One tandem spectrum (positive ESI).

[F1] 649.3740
(128.106, 51)[C7H14NO+] (131.100, 82)[C6H12FN2+] (169.124, 99) (172.130, 39) (175.103, 60)
(187.141, 40) (209.160, 65) (226.192, 45)[C12H24N3O+] (274.177, 75) (315.210, 58)
(325.198, 39) (375.671, 41) (467.276, 43) (474.297, 43) (483.295, 94)
(501.305, 85) (507.323, 54) (509.334, 41) (519.320, 100) (536.332, 43)
(604.370, 41) (614.388, 41)
What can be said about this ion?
Formula C38H45FN8O ([M+H]+), rings plus double bonds: 20. No structure assigned. tR 3.3 min.

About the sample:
Species named by the depositors: Colostethus panamansis
Acquired on: maXis
Sample metadata: extract: ethyl acetate; medium: R2A broth; setting: dorsal skin
Dataset: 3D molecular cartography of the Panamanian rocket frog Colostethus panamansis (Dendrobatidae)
